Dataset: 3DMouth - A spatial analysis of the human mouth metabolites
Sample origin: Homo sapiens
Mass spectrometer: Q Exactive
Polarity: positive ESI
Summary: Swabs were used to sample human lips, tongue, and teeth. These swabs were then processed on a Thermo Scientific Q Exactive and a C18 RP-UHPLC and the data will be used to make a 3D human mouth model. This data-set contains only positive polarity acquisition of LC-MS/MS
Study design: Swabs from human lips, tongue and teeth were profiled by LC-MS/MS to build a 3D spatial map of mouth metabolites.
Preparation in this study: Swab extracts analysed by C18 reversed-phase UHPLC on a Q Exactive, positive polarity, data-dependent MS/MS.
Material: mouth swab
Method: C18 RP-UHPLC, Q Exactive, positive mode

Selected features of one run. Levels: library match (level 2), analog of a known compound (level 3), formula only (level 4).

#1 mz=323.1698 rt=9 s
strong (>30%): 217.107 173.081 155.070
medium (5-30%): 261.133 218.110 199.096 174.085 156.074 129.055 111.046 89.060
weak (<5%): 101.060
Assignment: Composition C14H27O8+; not identified further. Likely class: Fatty Acyls.
Peak assignments: 89.060: C4H9O2+; 101.060: C5H9O2+; 111.046: C6H7O2+; 129.055: C6H9O3+; 217.107: C10H17O5+; 261.133: C12H21O6+ (loss of C2H6O2)

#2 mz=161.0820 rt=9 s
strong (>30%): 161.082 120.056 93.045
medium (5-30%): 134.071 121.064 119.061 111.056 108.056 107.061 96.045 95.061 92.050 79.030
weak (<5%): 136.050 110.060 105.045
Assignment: Composition C8H9N4+; not identified further.
Peak assignments: 79.030: C4H3N2+ (loss of C4H6N2); 92.050: C6H6N+ (loss of C2H3N3); 93.045: C5H5N2+ (loss of C3H4N2); 95.061: C5H7N2+ (loss of C3H2N2); 105.045: C6H5N2+ (loss of C2H4N2); 107.061: C6H7N2+ (loss of C2H2N2); 108.056: C5H6N3+ (loss of C3H3N); 119.061: C7H7N2+ (loss of CH2N2); 120.056: C6H6N3+ (loss of C2H3N); 134.071: C7H8N3+ (loss of HCN); 161.082: C8H9N4+ precursor

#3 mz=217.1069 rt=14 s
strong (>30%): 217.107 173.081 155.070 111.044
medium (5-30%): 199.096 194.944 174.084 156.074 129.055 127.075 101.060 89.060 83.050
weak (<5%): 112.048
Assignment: Composition C10H17O5+; not identified further. Possibly formed in the source.
Peak assignments: 83.050: C5H7O+; 89.060: C4H9O2+; 101.060: C5H9O2+; 111.044: C6H7O2+; 127.075: C7H11O2+ (loss of C3H6O3); 129.055: C6H9O3+ (loss of C4H8O2); 199.096: C10H15O4+ (loss of H2O); 217.107: C10H17O5+ precursor

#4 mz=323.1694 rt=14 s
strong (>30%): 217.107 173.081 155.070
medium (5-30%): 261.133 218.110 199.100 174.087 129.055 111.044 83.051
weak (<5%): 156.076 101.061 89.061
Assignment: Composition C14H27O8+; not identified further.
Peak assignments: 83.051: C5H7O+; 89.061: C4H9O2+; 101.061: C5H9O2+; 111.044: C6H7O2+; 129.055: C6H9O3+; 217.107: C10H17O5+; 261.133: C12H21O6+ (loss of C2H6O2)

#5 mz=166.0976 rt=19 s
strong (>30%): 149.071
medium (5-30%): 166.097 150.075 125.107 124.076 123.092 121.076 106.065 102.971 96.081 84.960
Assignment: Likely formula C8H11N3O ([M+H]+, ion C8H12N3O+).
Chance of each structure for C8H11N3O [M+H]+: (3-amino-4-methylphenyl)urea, Cc1ccc(NC(N)=O)cc1N (17%); (5-amino-2-methylphenyl)urea, Cc1ccc(N)cc1NC(N)=O (3%); other (80%)
Peak assignments: 96.081: C6H10N+ (loss of C2H2N2O); 106.065: C7H8N+ (loss of CH4N2O); 121.076: C7H9N2+ (loss of CH3NO); 123.092: C7H11N2+ (loss of HNCO); 124.076: C7H10NO+ (loss of CH2N2); 149.071: C8H9N2O+ (loss of NH3); 166.097: C8H12N3O+ precursor

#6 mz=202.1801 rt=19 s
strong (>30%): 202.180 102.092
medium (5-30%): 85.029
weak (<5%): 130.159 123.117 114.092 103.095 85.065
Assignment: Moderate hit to 4-Hydroxy-1-(2-hydroxyethyl)-2,2,6,6-tetramethylpiperidine, CC1(C)CC(O)CC(C)(C)N1CCO; C11H23NO2 as [M+H]+. The formula is firmer than the structure.
Peak assignments: 85.065: C5H9O+; 102.092: C5H12NO+; 123.117: C9H15+ (loss of C2H9NO2); 202.180: C11H24NO2+ precursor

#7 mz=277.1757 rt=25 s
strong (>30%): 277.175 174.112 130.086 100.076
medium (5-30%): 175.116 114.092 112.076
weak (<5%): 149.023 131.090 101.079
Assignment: Likely formula C12H24N2O5 ([M+H]+, ion C12H25N2O5+). Likely class: Oxazinanes.
Chance of each structure for C12H24N2O5 [M+H]+: [O-][N+]1(CCOCC[N+]2([O-])CCOCC2)CCOCC1 (in silico) (15%); 4-[2-(2-morpholin-4-yloxyethoxy)ethoxy]morpholine, C(CON1CCOCC1)OCCON1CCOCC1 (4%); other (81%)
Peak assignments: 100.076: C5H10NO+; 112.076: C6H10NO+; 114.092: C6H12NO+; 130.086: C6H12NO2+; 149.023: C8H5O3+; 174.112: C8H16NO3+; 277.175: C12H25N2O5+ precursor

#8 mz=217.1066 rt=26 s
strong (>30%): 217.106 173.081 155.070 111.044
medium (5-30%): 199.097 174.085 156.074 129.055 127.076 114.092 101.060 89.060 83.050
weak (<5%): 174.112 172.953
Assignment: Composition C10H17O5+; not identified further. Possibly formed in the source.
Peak assignments: 83.050: C5H7O+; 89.060: C4H9O2+; 101.060: C5H9O2+; 111.044: C6H7O2+; 127.076: C7H11O2+ (loss of C3H6O3); 129.055: C6H9O3+ (loss of C4H8O2); 199.097: C10H15O4+ (loss of H2O); 217.106: C10H17O5+ precursor

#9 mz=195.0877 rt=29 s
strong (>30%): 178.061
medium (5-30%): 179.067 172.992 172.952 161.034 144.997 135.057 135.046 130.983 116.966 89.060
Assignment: Composition C8H11N4O2+; not identified further.
Chance of each structure for C8H10N4O2 [M+H]+: [3-(carbamoylamino)phenyl]urea, NC(=O)Nc1cccc(NC(N)=O)c1 (38%); 3-(2-carbamoylhydrazinyl)benzamide, NC(=O)NNc1cccc(C(N)=O)c1 (4%); other (58%)
Peak assignments: 135.057: C7H7N2O+ (loss of CH4N2O); 178.061: C8H8N3O2+ (loss of NH3)

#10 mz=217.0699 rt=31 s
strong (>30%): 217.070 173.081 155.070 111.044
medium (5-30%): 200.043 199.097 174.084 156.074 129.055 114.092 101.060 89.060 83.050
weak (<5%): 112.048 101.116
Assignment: Composition C8H10N4NaO2+; not identified further. Another ion of the same compound would help confirm this.
Peak assignments: 83.050: C5H7O+; 101.060: C5H9O2+; 111.044: C6H7O2+; 200.043: C8H7N3NaO2+ (loss of NH3); 217.070: C8H10N4NaO2+ precursor

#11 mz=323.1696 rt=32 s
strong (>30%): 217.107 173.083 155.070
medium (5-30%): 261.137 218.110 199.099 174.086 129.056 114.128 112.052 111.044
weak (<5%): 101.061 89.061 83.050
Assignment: Composition C14H27O8+; not identified further. Likely class: Fatty Acyls.
Peak assignments: 83.050: C5H7O+; 89.061: C4H9O2+; 101.061: C5H9O2+; 111.044: C6H7O2+; 129.056: C6H9O3+; 217.107: C10H17O5+; 261.137: C12H21O6+ (loss of C2H6O2)

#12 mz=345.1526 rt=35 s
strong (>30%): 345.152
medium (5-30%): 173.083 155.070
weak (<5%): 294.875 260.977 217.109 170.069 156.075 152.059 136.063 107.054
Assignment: Composition C14H26NaO8+; not identified further. Likely class: Fatty Acyls. Another ion of the same compound would help confirm this.
Peak assignments: 217.109: C10H17O5+; 345.152: C14H26NaO8+ precursor

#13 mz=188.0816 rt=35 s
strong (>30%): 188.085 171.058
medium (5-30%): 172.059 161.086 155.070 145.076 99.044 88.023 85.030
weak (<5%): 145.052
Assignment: Likely formula C10H9N3O ([M+H]+, ion C10H10N3O+).
Peak assignments: 145.076: C9H9N2+ (loss of HNCO); 171.058: C10H7N2O+ (loss of NH3); 188.085: C10H10N3O+ precursor

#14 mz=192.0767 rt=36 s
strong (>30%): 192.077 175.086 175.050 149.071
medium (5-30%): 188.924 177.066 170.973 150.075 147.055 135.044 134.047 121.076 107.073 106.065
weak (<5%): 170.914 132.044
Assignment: Likely formula C9H9N3O2 ([M+H]+, ion C9H10N3O2+).
Peak assignments: 106.065: C7H8N+ (loss of C2H2N2O2); 121.076: C7H9N2+ (loss of C2HNO2); 132.044: C8H6NO+ (loss of CH4N2O); 135.044: C8H7O2+ (loss of CH3N3); 147.055: C8H7N2O+ (loss of CH3NO); 149.071: C8H9N2O+ (loss of HNCO); 175.050: C9H7N2O2+ (loss of NH3); 192.077: C9H10N3O2+ precursor

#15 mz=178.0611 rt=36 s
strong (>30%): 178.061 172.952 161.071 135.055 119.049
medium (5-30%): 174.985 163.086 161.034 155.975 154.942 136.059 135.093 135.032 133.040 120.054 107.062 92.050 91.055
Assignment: Composition C8H8N3O2+; not identified further.
Peak assignments: 91.055: C7H7+ (loss of CHN3O2); 92.050: C6H6N+ (loss of C2H2N2O2); 107.062: C6H7N2+ (loss of C2HNO2); 133.040: C7H5N2O+ (loss of CH3NO); 135.055: C7H7N2O+ (loss of HNCO); 161.034: C8H5N2O2+ (loss of NH3); 178.061: C8H8N3O2+ precursor

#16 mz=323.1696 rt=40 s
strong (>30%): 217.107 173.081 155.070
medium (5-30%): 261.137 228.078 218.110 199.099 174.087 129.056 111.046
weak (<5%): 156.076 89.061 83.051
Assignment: Composition C14H27O8+; not identified further. Likely class: Fatty Acyls.
Peak assignments: 83.051: C5H7O+; 89.061: C4H9O2+; 111.046: C6H7O2+; 129.056: C6H9O3+; 217.107: C10H17O5+; 261.137: C12H21O6+ (loss of C2H6O2)

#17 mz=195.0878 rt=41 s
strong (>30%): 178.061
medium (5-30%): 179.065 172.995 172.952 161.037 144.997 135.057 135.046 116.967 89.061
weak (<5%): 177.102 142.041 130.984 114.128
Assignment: Composition C8H11N4O2+; not identified further.
Chance of each structure for C8H10N4O2 [M+H]+: [3-(carbamoylamino)phenyl]urea, NC(=O)Nc1cccc(NC(N)=O)c1 (38%); 3-(2-carbamoylhydrazinyl)benzamide, NC(=O)NNc1cccc(C(N)=O)c1 (4%); other (58%)
Peak assignments: 135.057: C7H7N2O+ (loss of CH4N2O); 178.061: C8H8N3O2+ (loss of NH3)

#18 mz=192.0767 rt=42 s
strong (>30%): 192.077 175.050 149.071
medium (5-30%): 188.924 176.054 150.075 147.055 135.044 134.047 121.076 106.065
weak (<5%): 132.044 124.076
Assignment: Composition C9H10N3O2+; not identified further.
Peak assignments: 106.065: C7H8N+ (loss of C2H2N2O2); 121.076: C7H9N2+ (loss of C2HNO2); 124.076: C7H10NO+ (loss of C2N2O); 132.044: C8H6NO+ (loss of CH4N2O); 135.044: C8H7O2+ (loss of CH3N3); 147.055: C8H7N2O+ (loss of CH3NO); 149.071: C8H9N2O+ (loss of HNCO); 175.050: C9H7N2O2+ (loss of NH3); 192.077: C9H10N3O2+ precursor

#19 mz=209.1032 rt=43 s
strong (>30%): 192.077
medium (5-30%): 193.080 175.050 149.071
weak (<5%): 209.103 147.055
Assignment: Composition C9H13N4O2+; not identified further.
Peak assignments: 147.055: C8H7N2O+ (loss of CH6N2O); 149.071: C8H9N2O+ (loss of CH4N2O); 192.077: C9H10N3O2+ (loss of NH3); 209.103: C9H13N4O2+ precursor

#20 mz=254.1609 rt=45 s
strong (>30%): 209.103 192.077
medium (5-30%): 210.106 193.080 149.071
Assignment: Unassigned.

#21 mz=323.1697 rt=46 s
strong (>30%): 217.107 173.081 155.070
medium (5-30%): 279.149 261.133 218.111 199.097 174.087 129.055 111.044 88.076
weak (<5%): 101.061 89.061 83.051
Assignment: Composition C14H27O8+; not identified further. Likely class: Fatty Acyls.
Peak assignments: 83.051: C5H7O+; 89.061: C4H9O2+; 101.061: C5H9O2+; 111.044: C6H7O2+; 129.055: C6H9O3+; 217.107: C10H17O5+; 261.133: C12H21O6+ (loss of C2H6O2)

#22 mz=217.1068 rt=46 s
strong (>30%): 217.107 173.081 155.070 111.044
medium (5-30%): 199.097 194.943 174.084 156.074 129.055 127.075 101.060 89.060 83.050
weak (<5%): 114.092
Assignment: Composition C10H17O5+; not identified further.
Peak assignments: 83.050: C5H7O+; 89.060: C4H9O2+; 101.060: C5H9O2+; 111.044: C6H7O2+; 127.075: C7H11O2+ (loss of C3H6O3); 129.055: C6H9O3+ (loss of C4H8O2); 199.097: C10H15O4+ (loss of H2O); 217.107: C10H17O5+ precursor

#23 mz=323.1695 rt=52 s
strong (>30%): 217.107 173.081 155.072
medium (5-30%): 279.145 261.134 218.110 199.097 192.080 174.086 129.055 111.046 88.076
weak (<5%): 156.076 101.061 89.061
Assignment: Composition C14H27O8+; not identified further. Likely class: Fatty Acyls.
Peak assignments: 89.061: C4H9O2+; 101.061: C5H9O2+; 111.046: C6H7O2+; 129.055: C6H9O3+; 217.107: C10H17O5+; 261.134: C12H21O6+ (loss of C2H6O2); 279.145: C12H23O7+ (loss of C2H4O)

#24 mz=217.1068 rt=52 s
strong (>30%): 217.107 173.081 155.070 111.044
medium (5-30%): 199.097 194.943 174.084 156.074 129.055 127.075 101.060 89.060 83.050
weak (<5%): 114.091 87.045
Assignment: Composition C10H17O5+; not identified further. Possibly formed in the source.
Peak assignments: 83.050: C5H7O+; 87.045: C4H7O2+; 89.060: C4H9O2+; 101.060: C5H9O2+; 111.044: C6H7O2+; 127.075: C7H11O2+ (loss of C3H6O3); 129.055: C6H9O3+ (loss of C4H8O2); 199.097: C10H15O4+ (loss of H2O); 217.107: C10H17O5+ precursor

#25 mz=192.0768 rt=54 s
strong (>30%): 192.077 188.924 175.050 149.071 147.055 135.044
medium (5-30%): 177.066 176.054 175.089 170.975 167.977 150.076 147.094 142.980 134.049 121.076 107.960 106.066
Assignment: Likely formula C9H9N3O2 ([M+H]+, ion C9H10N3O2+).
Peak assignments: 106.066: C7H8N+ (loss of C2H2N2O2); 121.076: C7H9N2+ (loss of C2HNO2); 135.044: C8H7O2+ (loss of CH3N3); 147.055: C8H7N2O+ (loss of CH3NO); 149.071: C8H9N2O+ (loss of HNCO); 175.050: C9H7N2O2+ (loss of NH3); 192.077: C9H10N3O2+ precursor

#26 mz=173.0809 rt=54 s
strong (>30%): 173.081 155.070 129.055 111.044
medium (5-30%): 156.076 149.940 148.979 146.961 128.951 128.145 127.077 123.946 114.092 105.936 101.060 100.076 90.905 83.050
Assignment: Composition C8H13O4+; not identified further. Possibly formed in the source.
Peak assignments: 83.050: C5H7O+ (loss of C3H6O3); 101.060: C5H9O2+ (loss of C3H4O2); 111.044: C6H7O2+ (loss of C2H6O2); 127.077: C7H11O2+ (loss of CH2O2); 129.055: C6H9O3+ (loss of C2H4O)

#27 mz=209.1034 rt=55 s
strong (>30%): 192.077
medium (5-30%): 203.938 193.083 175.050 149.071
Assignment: Composition C9H13N4O2+; not identified further.
Chance of each structure: [3-(carbamoylamino)-4-methylphenyl]urea, Cc1ccc(NC(N)=O)cc1NC(N)=O as [M+H]+ (19%); [3-(carbamoylamino)-2-methylphenyl]urea, Cc1c(NC(N)=O)cccc1NC(N)=O as [M+H]+ (6%); (3-isocyanato-4-methylphenyl)urea, Cc1ccc(NC(N)=O)cc1N=C=O as [M+NH4]+ (5%); other (70%)
Peak assignments: 149.071: C8H9N2O+ (loss of CH4N2O); 192.077: C9H10N3O2+ (loss of NH3)

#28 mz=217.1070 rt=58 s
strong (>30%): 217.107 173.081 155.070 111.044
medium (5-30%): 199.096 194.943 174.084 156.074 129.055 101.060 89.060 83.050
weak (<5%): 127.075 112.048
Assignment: Composition C10H17O5+; not identified further. Possibly formed in the source.
Peak assignments: 83.050: C5H7O+; 89.060: C4H9O2+; 101.060: C5H9O2+; 111.044: C6H7O2+; 127.075: C7H11O2+ (loss of C3H6O3); 129.055: C6H9O3+ (loss of C4H8O2); 199.096: C10H15O4+ (loss of H2O); 217.107: C10H17O5+ precursor

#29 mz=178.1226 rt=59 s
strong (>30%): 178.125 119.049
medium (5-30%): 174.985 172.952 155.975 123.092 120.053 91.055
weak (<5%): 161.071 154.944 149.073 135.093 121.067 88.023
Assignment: Composition C11H16NO+; not identified further.
Peak assignments: 91.055: C7H7+ (loss of C4H9NO); 119.049: C8H7O+ (loss of C3H9N); 121.067: C8H9O+ (loss of C3H7N); 178.125: C11H16NO+ precursor
